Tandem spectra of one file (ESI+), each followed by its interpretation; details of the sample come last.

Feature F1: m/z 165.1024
dominant (over 50%) | 120.0807 [C8H10N+] / 165.1024 [precursor]
major (20 to 50%) | 142.9668
minor (5 to 20%) | 107.0491 [C7H7O+] / 123.0436 / 124.0758 [C7H10NO+] / 139.0869 [C7H11N2O+] / 148.1119
trace (up to 5%) | 80.0495 [C5H6N+] / 87.0817 / 95.0489 [C6H7O+] / 109.0647 [C7H9O+] / 109.1006 [C8H13+] / 119.0487 [C8H7O+] / 123.0800 [C8H11O+] / 136.0757 [C8H10NO+] / 143.8212 / 147.0917 [C9H11N2+] / 154.8393
Annotation: Composition C9H13N2O+; not identified further. (p = 0.97). It comes off at 0.8 min.

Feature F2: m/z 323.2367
dominant (over 50%) | 323.2366 [precursor]
major (20 to 50%) | 199.1489 [C15H19+]
minor (5 to 20%) | 81.0701 [C6H9+] / 83.0502 / 93.0699 [C7H9+] / 95.0859 [C7H11+] / 123.0799 [C8H11O+] / 145.1011 [C11H13+] / 197.1335
Annotation: Tentative composition C23H31O+. (p = 0.65). It comes off at 5.1 min.

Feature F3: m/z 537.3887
dominant (over 50%) | 84.0809 [C5H10N+] / 129.1023 [C6H13N2O+] / 537.3927 [precursor]
major (20 to 50%) | 130.0863 [C6H12NO2+] / 147.1127 [C6H15N2O2+] / 501.3673 [C30H49N2O4+]
minor (5 to 20%) | 148.0042 / 273.0033 / 403.6841 / 436.9042
trace (up to 5%) | 84.0527 / 278.0918
Annotation: C30H53N2O6+; most likely C30H52N2O6 as [M+H]+. No structure assigned. (p = 0.94). It comes off at 3.6 min.
Candidates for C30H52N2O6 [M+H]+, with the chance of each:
Lys-bMCA, CC(CCC(=O)NC(CCCCN)C(=O)O)C1CCC2C3C(O)C(O)C4CC(O)CCC4(C)C3CCC12C (in silico), p=0.07
Lys-CA, CC(CCC(=O)NC(CCCCN)C(=O)O)C1CCC2C3C(O)CC4CC(O)CCC4(C)C3CC(O)C12C, p=0.05
not listed, p=0.88

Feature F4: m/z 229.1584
dominant (over 50%) | 229.1588 [precursor]
major (20 to 50%) | 105.0698 [C8H9+] / 119.0854 [C9H11+]
minor (5 to 20%) | 66.0445 / 70.0655 / 81.0702 [C6H9+] / 93.0699 [C7H9+] / 95.0856 [C7H11+] / 117.0695 [C9H9+] / 121.1010 [C9H13+] / 125.9423 / 133.1008 [C10H13+] / 135.0803 [C9H11O+] / 147.0796 [C10H11O+] / 147.1169 [C11H15+] / 157.1012 [C12H13+] / 159.0798 [C11H11O+] / 159.1171 [C12H15+] / 161.0962 [C11H13O+] / 169.1005 [C13H13+] / 171.1173 [C13H15+] / 173.0968 [C12H13O+] / 211.1477 [C16H19+]
trace (up to 5%) | 154.8139
Annotation: Formula only (level 4): ion C16H21O+; adduct uncertain. It comes off at 4.1 min.

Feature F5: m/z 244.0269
dominant (over 50%) | 133.0315
minor (5 to 20%) | 84.0811 / 86.0966 / 87.0262 [C4H7S+] / 130.0501 [C5H8NO3+] / 198.1122 / 226.0690
trace (up to 5%) | 67.0391 / 85.0288 [C4H5O2+] / 89.1194 / 97.0280 [C5H5O2+] / 186.8878
Annotation: Level 4: C9H9NO5S | [M+H]+. It comes off at 1.0 min.

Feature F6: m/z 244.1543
dominant (over 50%) | 173.1170 [C9H17O3+] / 226.1429 [C12H20NO3+] / 244.1537 [precursor]
major (20 to 50%) | 72.0810 [C4H10N+] / 86.0964 [C5H12N+] / 109.1012 [C8H13+] / 119.0857 [C9H11+] / 155.1065 [C9H15O2+] / 208.1336 [C12H18NO2+]
minor (5 to 20%) | 62.0604 [C2H8NO+] / 67.0929 / 70.0655 [C4H8N+] / 72.0449 [C3H6NO+] / 81.0698 [C6H9+] / 84.0808 [C5H10N+] / 95.0855 [C7H11+] / 112.0385 [C5H6NO2+] / 128.0710 [C6H10NO2+] / 146.1174 [C7H16NO2+] / 183.1008 [C10H15O3+] / 198.0927 / 224.1154
Annotation: Composition C12H22NO4+; not identified further. (p = 0.99). It comes off at 2.7 min.

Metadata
Organism: Mus musculus
Acquired on: Q Exactive
Study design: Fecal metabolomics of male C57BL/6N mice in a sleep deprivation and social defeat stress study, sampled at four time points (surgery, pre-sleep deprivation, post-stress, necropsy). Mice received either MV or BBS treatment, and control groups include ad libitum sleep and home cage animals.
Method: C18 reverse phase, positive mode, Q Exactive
Sleep: ad libitum
Time: necropsy
Material: stool
Latitude and longitude as deposited: 42.06 N, 87.67 W
Treatment: MV
Strain: C57BL/6N
Extract: methanol-water (1:1)
Dataset: ONR Primary - Stool
MassIVE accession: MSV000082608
